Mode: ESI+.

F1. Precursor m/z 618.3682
187.0959 ... 100 (C9H15O4+)
155.0698 ... 39 (C8H11O3+)
89.0592 ... 16 (C4H9O2+)
129.0542 ... 12 (C6H9O3+)
133.0855 ... 9 (C6H13O3+)
115.0749 ... 7 (C6H11O2+)
173.0802 ... 6 (C8H13O4+)
111.0436 ... 5 (C6H7O2+)
217.1057 ... 3
143.0698 ... 3
261.1332 ... 3
83.0489 ... 2
161.0804 ... 2
87.0438 ... 2
99.0801 ... 2
157.0851 ... 2
103.0384 ... 2
127.0753 ... 1
137.0594 ... 1
101.0596 ... 1
ID: C27H56NO14+; most likely C27H52O14 as [M+NH4]+. No structure assigned. tR 10.3 min.
Candidates for C27H52O14 [M+NH4]+, with the chance of each: COC(=O)CCCCC(=O)OCCOCCOCCOCCOCCOCCOCCOCCOCCOCCO (in silico) (9%); COCCOCCOCCOCCOCCOCCOCCOCCOCCOCCOC(=O)CCCCC(=O)O (8%); none of these (83%)

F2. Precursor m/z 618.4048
187.1324 ... 100 (C10H19O3+)
169.1217 ... 27 (C10H17O2+)
89.0593 ... 21 (C4H9O2+)
133.0856 ... 14 (C6H13O3+)
187.0943 ... 6
125.0949 ... 6 (C8H13O+)
113.0582 ... 4
99.0430 ... 4
97.1001 ... 3
107.0850 ... 3
122.1344 ... 3
94.9396 ... 2
490.6510 ... 2
369.7074 ... 2
493.7085 ... 2
604.5296 ... 2
138.9917 ... 2
464.9938 ... 2
87.0438 ... 2
239.8265 ... 2
69.0506 ... 2
336.3194 ... 2
173.8201 ... 2
60.0654 ... 2
504.3553 ... 2
53.9913 ... 2
276.2927 ... 2
55.9226 ... 2
55.0671 ... 2
ID: C28H60NO13+; most likely C28H56O13 as [M+NH4]+. No structure assigned. tR 10.5 min.
Candidates for C28H56O13 [M+NH4]+, with the chance of each: O=C(CCCCCCCO)OCCOCCOCCOCCOCCOCCOCCOCCOCCOCCO (in silico) (16%); CCCCCC(O)CC(=O)OCCOCCOCCOCCOCCOCCOCCOCCOCCOCCO (in silico) (4%); none of these (80%)

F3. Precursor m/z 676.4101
201.1117 ... 100 (C10H17O4+)
245.1377 ... 17 (C12H21O5+)
89.0593 ... 14 (C4H9O2+)
183.1012 ... 9 (C10H15O3+)
289.1638 ... 8 (C14H25O6+)
133.0856 ... 7 (C6H13O3+)
227.1272 ... 4 (C12H19O4+)
83.0852 ... 4
111.0798 ... 3
157.0853 ... 2
175.0964 ... 2
99.0435 ... 2
87.0435 ... 2
139.0742 ... 1
333.1870 ... 1
271.1519 ... 1
95.0842 ... 1
ID: C30H62NO15+; most likely C30H58O15 as [M+NH4]+. No structure assigned. tR 10.5 min.
Candidates for C30H58O15 [M+NH4]+, with the chance of each: O=C(O)CCCCCCC(=O)OCCOCCOCCOCCOCCOCCOCCOCCOCCOCCOCCO (in silico) (7%); O=C(CCCCCCC(=O)OCCOCCOCCOCCOCCOCCO)OCCOCCOCCOCCOCCO (in silico) (4%); none of these (89%)

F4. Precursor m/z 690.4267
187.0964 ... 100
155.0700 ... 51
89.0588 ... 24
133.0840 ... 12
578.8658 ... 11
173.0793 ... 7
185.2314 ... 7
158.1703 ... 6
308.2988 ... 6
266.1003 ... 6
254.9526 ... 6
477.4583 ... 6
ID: Not annotated. tR 10.6 min.

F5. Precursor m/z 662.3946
187.0962 ... 100 (C9H15O4+)
155.0700 ... 37 (C8H11O3+)
89.0593 ... 16 (C4H9O2+)
129.0544 ... 11 (C6H9O3+)
133.0856 ... 9 (C6H13O3+)
111.0438 ... 5 (C6H7O2+)
173.0803 ... 5 (C8H13O4+)
115.0753 ... 5 (C6H11O2+)
143.0697 ... 3
217.1073 ... 2
87.0438 ... 2
99.0801 ... 2
83.0489 ... 2
261.1332 ... 2
127.0747 ... 2
107.0701 ... 2
161.0806 ... 1
157.0856 ... 1
101.0594 ... 1
137.0595 ... 1
73.0647 ... 1
ID: C29H60NO15+; most likely C29H56O15 as [M+NH4]+. No structure assigned. tR 10.6 min.
Candidates for C29H56O15 [M+NH4]+, with the chance of each: COC(=O)CCCCC(=O)OCCOCCOCCOCCOCCOCCOCCOCCOCCOCCOCCO (in silico) (17%); COCCOCCOCCOCCOCCOCCOCCOCCOCCOCCOCCOC(=O)CCCCC(=O)O (7%); none of these (76%)

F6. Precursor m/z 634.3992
115.0750 ... 100 (C6H11O2+)
89.0593 ... 19 (C4H9O2+)
157.0854 ... 17 (C8H13O3+)
139.0753 ... 13 (C8H11O2+)
133.0856 ... 11 (C6H13O3+)
67.0537 ... 3
87.0436 ... 3
159.1008 ... 2
127.0745 ... 2
113.0589 ... 2
71.0486 ... 1
166.8870 ... 1
232.9973 ... 1
52.9516 ... 1
237.1597 ... 1
61.9683 ... 1
118.9372 ... 1
198.9434 ... 1
ID: C28H60NO14+; most likely C28H56O14 as [M+NH4]+. No structure assigned. tR 10.6 min.
Candidates for C28H56O14 [M+NH4]+, with the chance of each: CCCC(=O)OCCOCCOCCOCCOCCOCCOCCOCCOCCOCCOCCOCCO (28%); O=C(O)CCCCCOCCOCCOCCOCCOCCOCCOCCOCCOCCOCCOCCO (in silico) (4%); none of these (68%)

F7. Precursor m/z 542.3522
215.1274 ... 100 (C11H19O4+)
259.1537 ... 18 (C13H23O5+)
303.1799 ... 11
89.0594 ... 7 (C4H9O2+)
133.0851 ... 4
197.1162 ... 4
125.0953 ... 3
241.1427 ... 2
153.1612 ... 2
493.7279 ... 1
347.2050 ... 1
131.9840 ... 1
135.0804 ... 1
97.1010 ... 1
90.0053 ... 1
207.1984 ... 1
111.9502 ... 1
199.1329 ... 1
61.9118 ... 1
162.9234 ... 1
74.0254 ... 1
199.2368 ... 1
92.9834 ... 1
54.9153 ... 1
ID: C25H52NO11+; most likely C25H48O11 as [M+NH4]+. No structure assigned. tR 10.7 min.

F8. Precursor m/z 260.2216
199.1689 ... 100 (C12H23O2+ (loss of C2H7NO))
88.0753 ... 99 (C4H10NO+ (loss of C10H20O2))
106.0859 ... 26 (C4H12NO2+ (loss of C10H18O))
70.0648 ... 10 (C4H8N+ (loss of C10H22O3))
260.2212 ... 9 (C14H30NO3+ (precursor))
85.1004 ... 2 (C6H13+ (loss of C8H17NO3))
155.1419 ... 2 (C10H19O+ (loss of C4H11NO2))
71.0848 ... 1 (C5H11+ (loss of C9H19NO3))
81.0690 ... 1 (C6H9+ (loss of C8H21NO3))
95.0848 ... 1 (C7H11+ (loss of C7H19NO3))
ID: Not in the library, but it fragments like Lauryl diethanolamide (CCCCCCCCCCCC(=O)N(CCO)CCO) offset by -28.0313 = -C2H4. 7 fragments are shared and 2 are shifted. Formula C14H29NO3, [M+H]+. Likely change: C2H4 fewer (chain two carbons shorter). The link is tentative. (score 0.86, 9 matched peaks). tR 10.7 min.

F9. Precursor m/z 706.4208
187.0961 ... 100 (C9H15O4+)
155.0700 ... 45 (C8H11O3+)
89.0593 ... 17 (C4H9O2+)
129.0543 ... 13 (C6H9O3+)
133.0857 ... 9 (C6H13O3+)
111.0437 ... 6 (C6H7O2+)
173.0802 ... 4 (C8H13O4+)
115.0752 ... 4 (C6H11O2+)
87.0441 ... 3
83.0488 ... 3
143.0703 ... 3
99.0802 ... 2
137.0594 ... 2
161.0808 ... 2
127.0752 ... 2
89.0230 ... 1
101.0592 ... 1
261.1320 ... 1
217.1065 ... 1
107.0702 ... 1
ID: C31H64NO16+; most likely C31H60O16 as [M+NH4]+. No structure assigned. tR 10.8 min.
Candidates for C31H60O16 [M+NH4]+, with the chance of each: COC(=O)CCCCC(=O)OCCOCCOCCOCCOCCOCCOCCOCCOCCOCCOCCOCCO (in silico) (13%); COCCOCCOCCOCCOCCOCCOCCOCCOCCOCCOCCOCCOC(=O)CCCCC(=O)O (12%); none of these (75%)

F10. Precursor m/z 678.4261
115.0752 ... 100 (C6H11O2+)
89.0595 ... 25 (C4H9O2+)
139.0753 ... 18 (C8H11O2+)
157.0861 ... 18 (C8H13O3+)
133.0859 ... 15 (C6H13O3+)
67.0542 ... 4 (C5H7+)
171.1018 ... 4 (C9H15O3+)
87.0439 ... 3
73.0281 ... 3
71.0489 ... 3
131.0695 ... 2
127.0748 ... 2
111.9890 ... 2
107.0704 ... 2
277.8260 ... 2
655.9840 ... 2
121.0650 ... 2
95.0484 ... 2
608.2187 ... 2
89.1263 ... 2
218.9934 ... 2
199.0663 ... 2
91.0349 ... 1
ID: C30H64NO15+; most likely C30H60O15 as [M+NH4]+. No structure assigned. tR 10.8 min.
Candidates for C30H60O15 [M+NH4]+, with the chance of each: CCCC(=O)OCCOCCOCCOCCOCCOCCOCCOCCOCCOCCOCCOCCOCCO (in silico) (14%); C=COCCOCCOCCOCCOCCOCCOCCOCCOCCOCCOCCOCCOCCOCCO (11%); CC(C)C(=O)OCCOCCOCCOCCOCCOCCOCCOCCOCCOCCOCCOCCOCCO (in silico) (4%); none of these (71%)

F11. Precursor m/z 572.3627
185.1169 ... 100 (C10H17O3+)
95.0851 ... 10 (C7H11+)
89.0595 ... 10 (C4H9O2+)
201.1124 ... 8 (C10H17O4+)
133.0856 ... 7 (C6H13O3+)
113.0947 ... 2
347.2215 ... 2
428.7546 ... 1
548.6601 ... 1
255.9060 ... 1
475.3765 ... 1
269.7768 ... 1
187.1862 ... 1
515.2314 ... 1
424.1695 ... 1
177.1121 ... 1
155.8115 ... 1
169.0847 ... 1
ID: C26H54NO12+; most likely C26H50O12 as [M+NH4]+. No structure assigned. tR 10.8 min.

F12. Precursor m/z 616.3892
185.1168 ... 100 (C10H17O3+)
89.0593 ... 15 (C4H9O2+)
95.0851 ... 14 (C7H11+)
133.0854 ... 9 (C6H13O3+)
229.1421 ... 7 (C12H21O4+)
73.0279 ... 4 (C3H5O2+)
141.0902 ... 3
153.0910 ... 3
199.1339 ... 3
84.1111 ... 2
279.2726 ... 2
411.1216 ... 2
146.8517 ... 2
479.9382 ... 2
510.9393 ... 2
170.7951 ... 2
252.0387 ... 2
ID: C28H58NO13+; most likely C28H54O13 as [M+NH4]+. No structure assigned. tR 10.9 min.

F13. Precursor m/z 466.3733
272.2584 ... 100 (C16H34NO2+ (loss of C8H18O5))
466.3734 ... 64 (C24H52NO7+ (precursor))
228.2320 ... 49 (C14H30NO+)
404.3369 ... 27 (C22H46NO5+ (loss of C2H6O2))
316.2845 ... 25 (C18H38NO3+ (loss of C6H14O4))
360.3108 ... 19 (C20H42NO4+ (loss of C4H10O3))
448.2698 ... 14
448.3629 ... 8 (C24H50NO6+ (loss of H2O))
102.0550 ... 3
210.2219 ... 3
146.1174 ... 3
234.1484 ... 2
184.2059 ... 2
312.0203 ... 2
89.0595 ... 2
132.1022 ... 2
212.2367 ... 2
88.0757 ... 2
431.2410 ... 2
124.0752 ... 2
313.2174 ... 1
346.9878 ... 1
360.4240 ... 1
99.1015 ... 1
ID: Ion formula probably C24H52NO7+. tR 11.0 min.

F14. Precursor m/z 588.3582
201.1120 ... 100 (C10H17O4+)
169.0857 ... 19 (C9H13O3+)
89.0593 ... 12 (C4H9O2+)
133.0859 ... 8 (C6H13O3+)
187.0965 ... 7 (C9H15O4+)
143.0700 ... 7 (C7H11O3+)
231.1208 ... 4
111.0796 ... 3
141.0903 ... 2
125.0588 ... 2
275.1471 ... 2
103.0379 ... 2
376.8908 ... 2
59.9784 ... 1
75.9853 ... 1
310.2315 ... 1
194.8172 ... 1
434.7961 ... 1
499.2659 ... 1
340.3278 ... 1
304.1556 ... 1
136.0366 ... 1
129.0903 ... 1
ID: C26H54NO13+; most likely C26H50O13 as [M+NH4]+. No structure assigned. tR 11.1 min.
Candidates for C26H50O13 [M+NH4]+, with the chance of each: COC(=O)CCCCCC(=O)OCCOCCOCCOCCOCCOCCOCCOCCOCCO (in silico) (10%); none of these (90%)

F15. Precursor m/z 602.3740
215.1275 ... 100 (C11H19O4+)
259.1537 ... 14 (C13H23O5+)
216.1308 ... 13
89.0594 ... 9 (C4H9O2+)
303.1798 ... 5 (C15H27O6+)
133.0858 ... 5 (C6H13O3+)
125.0958 ... 5 (C8H13O+)
197.1169 ... 4 (C11H17O3+)
97.1009 ... 3
241.1429 ... 2
260.1570 ... 2
189.1119 ... 2
ID: C27H56NO13+; most likely C27H52O13 as [M+NH4]+. No structure assigned. tR 11.1 min.
Candidates for C27H52O13 [M+NH4]+, with the chance of each: O=C(O)CCCCCCCC(=O)OCCOCCOCCOCCOCCOCCOCCOCCOCCO (in silico) (15%); O=C(CCCCCCCC(=O)OCCOCCOCCOCCOCCO)OCCOCCOCCOCCO (in silico) (7%); none of these (78%)

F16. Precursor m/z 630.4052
215.1275 ... 100 (C11H19O4+)
259.1535 ... 19 (C13H23O5+)
89.0595 ... 10 (C4H9O2+)
303.1800 ... 8 (C15H27O6+)
133.0858 ... 7 (C6H13O3+)
197.1167 ... 4 (C11H17O3+)
125.0964 ... 3
241.1424 ... 3
97.1011 ... 2
189.1127 ... 2
347.2065 ... 2
199.1337 ... 2
171.1010 ... 2
107.0851 ... 1
109.1010 ... 1
285.1676 ... 1
262.0418 ... 1
ID: C29H60NO13+; most likely C29H56O13 as [M+NH4]+. No structure assigned. tR 11.1 min.

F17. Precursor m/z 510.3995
360.3106 ... 100 (C20H42NO4+ (loss of C6H14O4))
228.2319 ... 80 (C14H30NO+)
272.2581 ... 52 (C16H34NO2+)
510.3994 ... 50 (C26H56NO8+ (precursor))
492.3883 ... 14 (C26H54NO7+ (loss of H2O))
448.3620 ... 12 (C24H50NO6+ (loss of C2H6O2))
316.2854 ... 5
89.0594 ... 4
404.3365 ... 3
210.2224 ... 3
184.2057 ... 3
87.0437 ... 2
114.0912 ... 2
212.2369 ... 2
88.0754 ... 2
220.1538 ... 2
132.1017 ... 2
243.9520 ... 1
485.9123 ... 1
326.6938 ... 1
70.0649 ... 1
102.0912 ... 1
145.1018 ... 1
68.0417 ... 1
203.1709 ... 1
473.2326 ... 1
ID: C26H56NO8+; most likely C26H55NO8 as [M+H]+. No structure assigned. tR 11.2 min.
Candidates for C26H55NO8 [M+H]+, with the chance of each: CCCCCCCCCCN(CCOCCOCCOCCO)CCOCCOCCOCCO (50%); none of these (50%)

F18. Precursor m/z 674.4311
215.1273 ... 100 (C11H19O4+)
259.1534 ... 16 (C13H23O5+)
89.0593 ... 11 (C4H9O2+)
133.0856 ... 8 (C6H13O3+)
303.1790 ... 7 (C15H27O6+)
125.0956 ... 5 (C8H13O+)
241.1433 ... 5 (C13H21O4+)
197.1173 ... 4 (C11H17O3+)
97.1009 ... 2
189.1109 ... 2
87.0434 ... 2
107.0852 ... 2
171.1004 ... 1
216.1305 ... 1
347.2047 ... 1
ID: C31H64NO14+; most likely C31H60O14 as [M+NH4]+. No structure assigned. tR 11.3 min.

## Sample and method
Source given for the study: environmental samples
Acquired on: Q Exactive
Preparation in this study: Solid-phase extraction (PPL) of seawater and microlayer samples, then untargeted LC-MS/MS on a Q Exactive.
Setting: seaspray mesocosm
Material: sea surface microlayer
Extract: solid-phase extraction (PPL)
Data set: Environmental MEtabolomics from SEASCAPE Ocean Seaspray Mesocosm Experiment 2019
